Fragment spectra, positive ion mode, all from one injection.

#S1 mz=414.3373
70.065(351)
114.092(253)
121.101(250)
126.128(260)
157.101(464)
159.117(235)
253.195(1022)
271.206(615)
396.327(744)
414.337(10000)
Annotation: Solasodine, C27H43NO2, [M+H]+, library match (level 2). SMILES CC1CCC2(NC1)OC1CC3C4CC=C5CC(O)CCC5(C)C4CCC3(C)C1C2C. Elutes at 4.0 min.
Peak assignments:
- 70.065 C4H8N+
- 114.092 C6H12NO+
- 121.101 C9H13+
- 126.128 C8H16N+
- 157.101 C12H13+
- 159.117 C12H15+
- 253.195 C19H25+ (loss of C8H19NO2)
- 271.206 C19H27O+ (loss of C8H17NO)
- 396.327 C27H42NO+ (loss of H2O)
- 414.337 precursor

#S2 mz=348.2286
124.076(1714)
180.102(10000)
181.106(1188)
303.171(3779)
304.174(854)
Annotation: Best formula C19H29N3O3 as [M+H]+; not identified further. Elutes at 2.9 min.
Peak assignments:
- 124.076 C7H10NO+
- 180.102 C10H14NO2+ (loss of C9H16N2O)
- 303.171 C17H23N2O3+ (loss of C2H7N)

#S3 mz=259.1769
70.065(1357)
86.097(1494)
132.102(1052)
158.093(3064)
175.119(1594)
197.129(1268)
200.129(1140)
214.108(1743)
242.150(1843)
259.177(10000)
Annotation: C11H23N4O3+; most likely C11H22N4O3 as [M+H]+. No structure assigned. Elutes at 0.6 min.
Peak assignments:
- 70.065 C4H8N+ (loss of C7H15N3O3)
- 86.097 C5H12N+ (loss of C6H11N3O3)
- 132.102 C6H14NO2+ (loss of C5H9N3O)
- 158.093 C6H12N3O2+ (loss of C5H11NO)
- 175.119 C6H15N4O2+ (loss of C5H8O)
- 197.129 C10H17N2O2+ (loss of CH6N2O)
- 200.129 C10H18NO3+ (loss of CH5N3)
- 242.150 C11H20N3O3+ (loss of NH3)
- 259.177 precursor

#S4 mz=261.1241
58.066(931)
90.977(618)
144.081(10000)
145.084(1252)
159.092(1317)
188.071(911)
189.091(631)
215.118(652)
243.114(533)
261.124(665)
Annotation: C14H17N2O3+; most likely C14H16N2O3 as [M+H]+. No structure assigned. Likely class: Indoles and derivatives. Elutes at 3.1 min.
Peak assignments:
- 58.066 C3H8N+
- 144.081 C10H10N+ (loss of C4H7NO3)
- 159.092 C10H11N2+ (loss of C4H6O3)
- 188.071 C11H10NO2+ (loss of C3H7NO)
- 189.091 C12H13O2+ (loss of C2H4N2O)
- 215.118 C13H15N2O+ (loss of CH2O2)
- 243.114 C14H15N2O2+ (loss of H2O)
- 261.124 precursor

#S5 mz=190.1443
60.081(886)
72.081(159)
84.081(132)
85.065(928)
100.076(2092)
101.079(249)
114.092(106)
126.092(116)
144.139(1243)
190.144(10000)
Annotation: Best ion formula, uncertain: C9H20NO3+. Elutes at 0.3 min.
Peak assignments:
- 60.081 C3H10N+ (loss of C6H10O3)
- 72.081 C4H10N+ (loss of C5H10O3)
- 84.081 C5H10N+ (loss of C4H10O3)
- 85.065 C5H9O+ (loss of C4H11NO2)
- 100.076 C5H10NO+ (loss of C4H10O2)
- 114.092 C6H12NO+ (loss of C3H8O2)
- 126.092 C7H12NO+ (loss of C2H8O2)
- 144.139 C8H18NO+ (loss of CH2O2)
- 190.144 precursor

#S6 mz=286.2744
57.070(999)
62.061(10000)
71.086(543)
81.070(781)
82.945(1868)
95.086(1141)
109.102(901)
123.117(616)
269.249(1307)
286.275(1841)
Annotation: Fragments are those of a N-acylethanolamine. Mass fits NAE 15:0, C17H35NO2, as [M+H]+. Branching and the place of the chain on the backbone are not determined. Elutes at 5.8 min.
Peak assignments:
- 57.070 C4H9+
- 62.061 C2H8NO+
- 71.086 C5H11+
- 81.070 C6H9+
- 95.086 C7H11+ (loss of C10H25NO2)
- 109.102 C8H13+ (loss of C9H23NO2)
- 123.117 C9H15+ (loss of C8H21NO2)
- 269.249 C17H33O2+ (loss of NH3)
- 286.275 precursor

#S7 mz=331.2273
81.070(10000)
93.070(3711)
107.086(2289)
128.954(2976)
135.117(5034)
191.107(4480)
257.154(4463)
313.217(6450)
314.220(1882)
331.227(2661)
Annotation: The ion is C21H31O3+. Elutes at 4.9 min.
Peak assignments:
- 81.070 C6H9+
- 93.070 C7H9+
- 107.086 C8H11+
- 135.117 C10H15+ (loss of C11H16O3)
- 191.107 C12H15O2+ (loss of C9H16O)
- 257.154 C17H21O2+ (loss of C4H10O)
- 313.217 C21H29O2+ (loss of H2O)
- 331.227 precursor

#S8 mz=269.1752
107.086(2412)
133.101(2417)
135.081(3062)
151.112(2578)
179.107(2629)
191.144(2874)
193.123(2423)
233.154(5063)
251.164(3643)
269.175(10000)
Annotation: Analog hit: Dihydroartemisinin | CC1CCC2C(C)C(O)OC3OC4(C)CCC1C32OO4 | [M+H-H2O]+ | delta +2.0157 | +H2. Ion formula C15H25O4+. The link is tentative. Elutes at 2.3 min.
Peak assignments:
- 107.086 C8H11+ (loss of C7H14O4)
- 133.101 C10H13+ (loss of C5H12O4)
- 135.081 C9H11O+ (loss of C6H14O3)
- 151.112 C10H15O+ (loss of C5H10O3)
- 191.144 C13H19O+ (loss of C2H6O3)
- 193.123 C12H17O2+ (loss of C3H8O2)
- 233.154 C15H21O2+ (loss of 2 H2O)
- 251.164 C15H23O3+ (loss of H2O)
- 269.175 precursor

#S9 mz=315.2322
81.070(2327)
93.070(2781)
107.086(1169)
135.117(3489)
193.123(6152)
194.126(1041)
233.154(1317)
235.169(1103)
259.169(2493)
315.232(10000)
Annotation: C21H31O2+; most likely C21H30O2 as [M+H]+. No structure assigned. Elutes at 6.0 min.
Structure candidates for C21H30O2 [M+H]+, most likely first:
- delta9-Tetrahydrocannabinol, CCCCCc1cc(O)c2c(c1)OC(C)(C)C1CCC(C)=CC21, p=15%
- Cannabidiol, C=C(C)C1CCC(C)=CC1c1c(O)cc(CCCCC)cc1O, p=15%
- Isotetrahydrocannabinol, C=C(C)C1CCC2(C)CC1c1c(O)cc(CCCCC)cc1O2, p=4%
- C=C(C)C1CCC=C(C)C1c1c(O)cc(CCCCC)cc1O, p=4%
- CC=CC1CCC(C)=CC1c1c(O)cc(CCCCC)cc1O, p=4%
- other, p=58%
Peak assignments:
- 81.070 C6H9+
- 93.070 C7H9+
- 107.086 C8H11+
- 135.117 C10H15+ (loss of C11H16O2)
- 193.123 C12H17O2+ (loss of C9H14)
- 233.154 C15H21O2+ (loss of C6H10)
- 235.169 C15H23O2+ (loss of C6H8)
- 259.169 C17H23O2+ (loss of C4H8)
- 315.232 precursor

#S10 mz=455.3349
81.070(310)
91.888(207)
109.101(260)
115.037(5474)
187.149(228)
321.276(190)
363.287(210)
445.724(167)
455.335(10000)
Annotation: C24H48NaO6+; most likely C24H48O6 as [M+Na]+. No structure assigned. Elutes at 5.9 min.
Peak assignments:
- 81.070 C6H9+
- 109.101 C8H13+
- 115.037 C3H8NaO3+
- 187.149 C14H19+
- 455.335 precursor

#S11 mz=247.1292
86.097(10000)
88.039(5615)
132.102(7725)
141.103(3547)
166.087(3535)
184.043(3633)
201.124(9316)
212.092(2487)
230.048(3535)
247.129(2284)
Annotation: C10H18N2O5, seen as [M+H]+. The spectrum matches aspartylleucine, C(=O)(O)C(CC(C)C)NC(=O)C(N)CC(=O)O (MSI level 2). A positional isomer or stereoisomer could give the same spectrum. Elutes at 0.6 min.
Peak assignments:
- 86.097 C5H12N+ (loss of C5H7NO5)
- 88.039 C3H6NO2+ (loss of C7H13NO3)
- 132.102 C6H14NO2+ (loss of C4H5NO3)
- 141.103 C7H13N2O+ (loss of C3H6O4)
- 166.087 C9H12NO2+ (loss of CH7NO3)
- 201.124 C9H17N2O3+ (loss of CH2O2)
- 212.092 C10H14NO4+ (loss of H2O + NH3)
- 247.129 precursor

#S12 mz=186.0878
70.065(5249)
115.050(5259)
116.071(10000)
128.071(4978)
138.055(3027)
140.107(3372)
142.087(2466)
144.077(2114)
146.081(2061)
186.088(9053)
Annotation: Best ion formula, uncertain: C7H12N3O3+. Elutes at 0.3 min.
Structure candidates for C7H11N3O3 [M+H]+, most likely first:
- N=C(N)C(=O)N1CCCC1C(=O)O (in silico), p=11%
- other, p=89%
Peak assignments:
- 70.065 C4H8N+ (loss of C3H4N2O3)
- 115.050 C4H7N2O2+ (loss of C3H5NO)
- 116.071 C5H10NO2+ (loss of C2H2N2O)
- 128.071 C6H10NO2+ (loss of CH2N2O)
- 144.077 C5H10N3O2+ (loss of C2H2O)
- 146.081 C6H12NO3+ (loss of CN2)
- 186.088 precursor

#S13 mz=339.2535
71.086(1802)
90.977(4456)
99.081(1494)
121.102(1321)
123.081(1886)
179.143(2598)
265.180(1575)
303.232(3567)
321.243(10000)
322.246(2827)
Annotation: C20H35O4+; most likely C20H34O4 as [M+H]+. No structure assigned. Elutes at 4.9 min.
Peak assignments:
- 71.086 C5H11+
- 99.081 C6H11O+
- 121.102 C9H13+
- 123.081 C8H11O+
- 179.143 C12H19O+ (loss of C8H16O3)
- 265.180 C16H25O3+ (loss of C4H10O)
- 303.232 C20H31O2+ (loss of 2 H2O)
- 321.243 C20H33O3+ (loss of H2O)

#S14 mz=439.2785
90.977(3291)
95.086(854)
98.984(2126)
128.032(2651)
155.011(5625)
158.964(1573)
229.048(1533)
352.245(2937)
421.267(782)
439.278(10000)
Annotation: C21H40N2NaO6+; most likely C21H40N2O6 as [M+Na]+. No structure assigned. Elutes at 5.2 min.
Peak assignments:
- 95.086 C7H11+
- 128.032 C3H7NNaO3+
- 439.278 precursor

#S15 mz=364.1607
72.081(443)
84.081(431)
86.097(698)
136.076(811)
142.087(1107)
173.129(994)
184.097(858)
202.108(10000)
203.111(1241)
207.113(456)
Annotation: The ion is C15H26NO9+. Elutes at 2.4 min.
Structure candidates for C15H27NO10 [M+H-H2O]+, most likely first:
- CC(C)(COC1OC(CO)C(O)C(O)C1O)C(O)C(=O)NCCC(=O)O, p=11%
- other, p=89%
Peak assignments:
- 72.081 C4H10N+
- 84.081 C5H10N+
- 86.097 C5H12N+
- 136.076 C8H10NO+
- 142.087 C7H12NO2+
- 184.097 C9H14NO3+ (loss of C6H12O6)
- 202.108 C9H16NO4+ (loss of C6H10O5)

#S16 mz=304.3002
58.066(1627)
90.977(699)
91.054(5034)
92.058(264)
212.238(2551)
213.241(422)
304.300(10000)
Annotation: The ion is C21H38N+. Elutes at 5.0 min.
Peak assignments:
- 58.066 C3H8N+
- 91.054 C7H7+
- 212.238 C14H30N+ (loss of C7H8)
- 304.300 precursor

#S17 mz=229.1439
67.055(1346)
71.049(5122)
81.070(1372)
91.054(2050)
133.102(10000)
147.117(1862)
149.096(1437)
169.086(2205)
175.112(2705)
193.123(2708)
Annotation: C12H21O4+; most likely C12H20O4 as [M+H]+. No structure assigned. Elutes at 2.4 min.
Peak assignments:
- 67.055 C5H7+ (loss of C7H14O4)
- 71.049 C4H7O+ (loss of C8H14O3)
- 81.070 C6H9+ (loss of C6H12O4)
- 91.054 C7H7+ (loss of C5H14O4)
- 133.102 C10H13+ (loss of C2H8O4)
- 147.117 C11H15+ (loss of CH6O4)
- 149.096 C10H13O+ (loss of C2H8O3)
- 169.086 C9H13O3+ (loss of C3H8O)
- 175.112 C12H15O+ (loss of 3 H2O)
- 193.123 C12H17O2+ (loss of 2 H2O)

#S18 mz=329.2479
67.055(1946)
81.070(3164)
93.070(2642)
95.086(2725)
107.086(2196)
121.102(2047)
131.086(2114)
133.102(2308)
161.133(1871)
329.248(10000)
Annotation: The ion is C22H33O2+. Elutes at 6.5 min.
Peak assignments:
- 67.055 C5H7+
- 81.070 C6H9+
- 93.070 C7H9+
- 95.086 C7H11+
- 107.086 C8H11+
- 121.102 C9H13+
- 131.086 C10H11+ (loss of C12H22O2)
- 133.102 C10H13+ (loss of C12H20O2)
- 161.133 C12H17+ (loss of C10H16O2)
- 329.248 precursor

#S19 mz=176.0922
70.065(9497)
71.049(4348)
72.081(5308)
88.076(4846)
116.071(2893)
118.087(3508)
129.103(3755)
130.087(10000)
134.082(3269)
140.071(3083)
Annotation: C7H14NO4+; most likely C7H13NO4 as [M+H]+. No structure assigned. Elutes at 0.4 min.
Peak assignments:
- 70.065 C4H8N+ (loss of C3H6O4)
- 71.049 C4H7O+ (loss of C3H7NO3)
- 72.081 C4H10N+ (loss of C3H4O4)
- 88.076 C4H10NO+ (loss of C3H4O3)
- 116.071 C5H10NO2+ (loss of C2H4O2)
- 118.087 C5H12NO2+ (loss of C2H2O2)
- 130.087 C6H12NO2+ (loss of CH2O2)
- 134.082 C5H12NO3+ (loss of C2H2O)
- 140.071 C7H10NO2+ (loss of 2 H2O)

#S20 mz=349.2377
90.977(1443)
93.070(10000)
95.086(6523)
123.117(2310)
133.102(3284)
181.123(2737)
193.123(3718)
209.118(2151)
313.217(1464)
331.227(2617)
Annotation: The ion is C21H33O4+. Elutes at 4.9 min.
Peak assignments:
- 93.070 C7H9+
- 95.086 C7H11+
- 123.117 C9H15+
- 133.102 C10H13+
- 181.123 C11H17O2+ (loss of C10H16O2)
- 193.123 C12H17O2+ (loss of C9H16O2)
- 209.118 C12H17O3+ (loss of C9H16O)
- 313.217 C21H29O2+ (loss of 2 H2O)
- 331.227 C21H31O3+ (loss of H2O)

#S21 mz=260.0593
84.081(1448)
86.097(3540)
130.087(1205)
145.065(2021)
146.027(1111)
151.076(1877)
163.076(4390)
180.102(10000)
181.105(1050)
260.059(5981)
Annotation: C10H14NO5S+; most likely C10H13NO5S as [M+H]+. No structure assigned. Elutes at 0.4 min.
Peak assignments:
- 84.081 C5H10N+ (loss of C5H4O5S)
- 130.087 C6H12NO2+ (loss of C4H2O3S)
- 146.027 C5H8NO2S+ (loss of C5H6O3)
- 151.076 C9H11O2+ (loss of CH3NO3S)
- 163.076 C10H11O2+ (loss of H3NO3S)
- 180.102 C10H14NO2+ (loss of SO3)
- 260.059 precursor

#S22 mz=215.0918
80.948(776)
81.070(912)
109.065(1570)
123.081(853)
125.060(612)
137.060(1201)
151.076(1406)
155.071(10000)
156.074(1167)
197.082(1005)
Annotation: C10H15O5+; most likely C10H14O5 as [M+H]+. No structure assigned. Elutes at 1.3 min.
Peak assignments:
- 81.070 C6H9+ (loss of C4H6O5)
- 109.065 C7H9O+ (loss of C3H6O4)
- 123.081 C8H11O+ (loss of C2H4O4)
- 125.060 C7H9O2+ (loss of C3H6O3)
- 137.060 C8H9O2+ (loss of C2H6O3)
- 151.076 C9H11O2+ (loss of CH2O2 + H2O)
- 155.071 C8H11O3+ (loss of C2H4O2)
- 197.082 C10H13O4+ (loss of H2O)

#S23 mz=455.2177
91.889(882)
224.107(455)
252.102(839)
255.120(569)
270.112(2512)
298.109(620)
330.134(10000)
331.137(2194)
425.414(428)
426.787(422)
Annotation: The ion is C25H31N2O6+. Elutes at 3.7 min.
Peak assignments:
- 224.107 C15H14NO+
- 252.102 C16H14NO2+
- 270.112 C16H16NO3+ (loss of C9H15NO3)
- 298.109 C17H16NO4+ (loss of C8H15NO2)
- 330.134 C18H20NO5+ (loss of C7H11NO)

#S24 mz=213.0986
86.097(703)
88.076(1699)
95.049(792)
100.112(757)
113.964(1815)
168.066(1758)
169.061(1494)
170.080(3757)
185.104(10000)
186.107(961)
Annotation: C8H13N4O3+; most likely C8H12N4O3 as [M+H]+. No structure assigned. Elutes at 0.7 min.
Structure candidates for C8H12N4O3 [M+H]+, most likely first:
- CN(C=O)c1c(N)n(C)c(=O)n(C)c1=O, p=49%
- other, p=51%
Peak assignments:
- 86.097 C5H12N+ (loss of C3HN3O3)
- 88.076 C4H10NO+ (loss of C4H3N3O2)
- 95.049 C6H7O+ (loss of C2H6N4O2)
- 169.061 C7H9N2O3+ (loss of CH4N2)
- 170.080 C6H10N4O2+•
- 185.104 C7H13N4O2+ (loss of CO)

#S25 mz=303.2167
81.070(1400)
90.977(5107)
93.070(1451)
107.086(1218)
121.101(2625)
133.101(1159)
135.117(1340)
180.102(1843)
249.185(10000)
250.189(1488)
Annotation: C16H31O5+; most likely C16H30O5 as [M+H]+. No structure assigned. Elutes at 3.9 min.
Peak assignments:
- 81.070 C6H9+
- 93.070 C7H9+
- 107.086 C8H11+ (loss of C8H20O5)
- 121.101 C9H13+ (loss of C7H18O5)
- 133.101 C10H13+ (loss of C6H18O5)
- 135.117 C10H15+ (loss of C6H16O5)
- 249.185 C16H25O2+ (loss of 3 H2O)

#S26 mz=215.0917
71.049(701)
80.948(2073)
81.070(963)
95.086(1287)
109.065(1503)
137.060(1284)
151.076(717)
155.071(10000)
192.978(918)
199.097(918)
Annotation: C10H15O5+; most likely C10H14O5 as [M+H]+. No structure assigned. Elutes at 1.6 min.
Peak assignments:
- 71.049 C4H7O+ (loss of C6H8O4)
- 81.070 C6H9+ (loss of C4H6O5)
- 95.086 C7H11+ (loss of C3H4O5)
- 109.065 C7H9O+ (loss of C3H6O4)
- 137.060 C8H9O2+ (loss of C2H6O3)
- 151.076 C9H11O2+ (loss of CH2O2 + H2O)
- 155.071 C8H11O3+ (loss of C2H4O2)

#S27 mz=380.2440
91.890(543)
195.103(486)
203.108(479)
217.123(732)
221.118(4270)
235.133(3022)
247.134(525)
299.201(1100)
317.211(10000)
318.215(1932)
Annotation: C21H34NO5+; most likely C21H30O5 as [M+NH4]+. No structure assigned. Likely class: Prenol lipids. Elutes at 4.8 min.
Peak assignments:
- 195.103 C11H15O3+ (loss of C10H19NO2)
- 203.108 C13H15O2+ (loss of C8H19NO3)
- 217.123 C14H17O2+ (loss of C7H17NO3)
- 221.118 C13H17O3+ (loss of C8H17NO2)
- 235.133 C14H19O3+ (loss of C7H15NO2)
- 247.134 C15H19O3+ (loss of C6H15NO2)
- 299.201 C20H27O2+ (loss of CH7NO3)
- 317.211 C20H29O3+ (loss of CH5NO2)

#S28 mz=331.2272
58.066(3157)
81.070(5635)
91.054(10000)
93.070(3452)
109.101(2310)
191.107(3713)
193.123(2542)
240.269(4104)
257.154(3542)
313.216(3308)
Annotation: C21H31O3+; most likely C21H30O3 as [M+H]+. No structure assigned. Elutes at 5.4 min.
Structure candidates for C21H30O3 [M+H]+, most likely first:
- CC1=CC2c3c(O)cc(CCCC(C)O)cc3OC(C)(C)C2CC1, p=6%
- 7-Hydroxycannabidiol, C=C(C)C1CCC(CO)=CC1c1c(O)cc(CCCCC)cc1O, p=6%
- 3'-Hydroxy-THC, CCC(O)CCc1cc(O)c2c(c1)OC(C)(C)C1CCC(C)=CC21, p=5%
- 3''-hydroxycannabidiol, C=C(C)C1CCC(C)=CC1c1c(O)cc(CCC(O)CC)cc1O, p=4%
- 8-Hydroxy-delta-9-THC, CCCCCc1cc(O)c2c(c1)OC(C)(C)C1CC(O)C(C)=CC21, p=3%
- other, p=76%
Peak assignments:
- 81.070 C6H9+
- 91.054 C7H7+
- 93.070 C7H9+
- 109.101 C8H13+
- 191.107 C12H15O2+ (loss of C9H16O)
- 193.123 C12H17O2+ (loss of C9H14O)
- 257.154 C17H21O2+ (loss of C4H10O)
- 313.216 C21H29O2+ (loss of H2O)

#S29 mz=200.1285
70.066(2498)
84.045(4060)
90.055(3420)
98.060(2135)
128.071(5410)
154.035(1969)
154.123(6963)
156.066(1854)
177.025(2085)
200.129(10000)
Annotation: The ion is C10H18NO3+. Elutes at 0.4 min.
Peak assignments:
- 70.066 C4H8N+ (loss of C6H10O3)
- 84.045 C4H6NO+ (loss of C6H12O2)
- 90.055 C3H8NO2+ (loss of C7H10O)
- 98.060 C5H8NO+ (loss of C5H10O2)
- 128.071 C6H10NO2+ (loss of C4H8O)
- 154.123 C9H16NO+ (loss of CH2O2)
- 156.066 C7H10NO3+ (loss of C3H8)
- 200.129 precursor

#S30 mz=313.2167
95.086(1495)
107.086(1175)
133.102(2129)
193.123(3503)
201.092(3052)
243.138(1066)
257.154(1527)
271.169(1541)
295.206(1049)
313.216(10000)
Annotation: The ion is C21H29O2+. Elutes at 4.9 min.
Peak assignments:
- 95.086 C7H11+
- 107.086 C8H11+
- 133.102 C10H13+ (loss of C11H16O2)
- 193.123 C12H17O2+ (loss of C9H12)
- 201.092 C13H13O2+ (loss of C8H16)
- 243.138 C16H19O2+ (loss of C5H10)
- 257.154 C17H21O2+ (loss of C4H8)
- 271.169 C18H23O2+ (loss of C3H6)
- 295.206 C21H27O+ (loss of H2O)
- 313.216 precursor

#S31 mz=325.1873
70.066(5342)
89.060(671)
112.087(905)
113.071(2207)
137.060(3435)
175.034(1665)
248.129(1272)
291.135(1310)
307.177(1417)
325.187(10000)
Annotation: The ion is C15H25N4O4+. Elutes at 1.1 min.
Structure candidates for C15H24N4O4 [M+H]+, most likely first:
- COc1cc(CCC(=O)NCCC(O)CNC(=N)N)ccc1O (in silico), p=13%
- other, p=87%
Peak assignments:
- 70.066 C4H8N+
- 112.087 C5H10N3+
- 113.071 C5H9N2O+
- 137.060 C8H9O2+ (loss of C7H16N4O2)
- 248.129 C14H18NO3+ (loss of CH7N3O)
- 307.177 C15H23N4O3+ (loss of H2O)
- 325.187 precursor

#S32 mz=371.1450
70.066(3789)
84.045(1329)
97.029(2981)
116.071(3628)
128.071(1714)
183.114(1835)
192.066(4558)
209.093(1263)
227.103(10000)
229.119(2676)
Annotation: The ion is C16H23N2O8+. Elutes at 0.5 min.
Peak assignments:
- 70.066 C4H8N+
- 84.045 C4H6NO+
- 97.029 C5H5O2+
- 116.071 C5H10NO2+
- 128.071 C6H10NO2+
- 183.114 C9H15N2O2+ (loss of C7H8O6)
- 192.066 C10H10NO3+ (loss of C6H13NO5)
- 209.093 C10H13N2O3+ (loss of C6H10O5)
- 227.103 C10H15N2O4+ (loss of C6H8O4)
- 229.119 C10H17N2O4+ (loss of C6H6O4)

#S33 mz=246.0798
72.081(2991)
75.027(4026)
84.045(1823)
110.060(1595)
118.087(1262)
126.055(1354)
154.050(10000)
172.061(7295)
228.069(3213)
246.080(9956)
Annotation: C10H16NO4S+; most likely C10H15NO4S as [M+H]+. No structure assigned. Elutes at 0.5 min.
Peak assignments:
- 72.081 C4H10N+ (loss of C6H6O4S)
- 75.027 C3H7S+ (loss of C7H9NO4)
- 84.045 C4H6NO+ (loss of C6H10O3S)
- 110.060 C6H8NO+ (loss of C4H8O3S)
- 118.087 C5H12NO2+ (loss of C5H4O2S)
- 126.055 C6H8NO2+ (loss of C4H8O2S)
- 154.050 C7H8NO3+ (loss of C3H8OS)
- 172.061 C7H10NO4+ (loss of C3H6S)
- 228.069 C10H14NO3S+ (loss of H2O)
- 246.080 precursor

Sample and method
Organism: Homo sapiens
Mass spectrometer: Q Exactive
Preparation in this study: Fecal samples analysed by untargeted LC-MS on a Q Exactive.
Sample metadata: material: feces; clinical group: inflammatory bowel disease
Title: IBD Stool Samples Metabolomics
Repository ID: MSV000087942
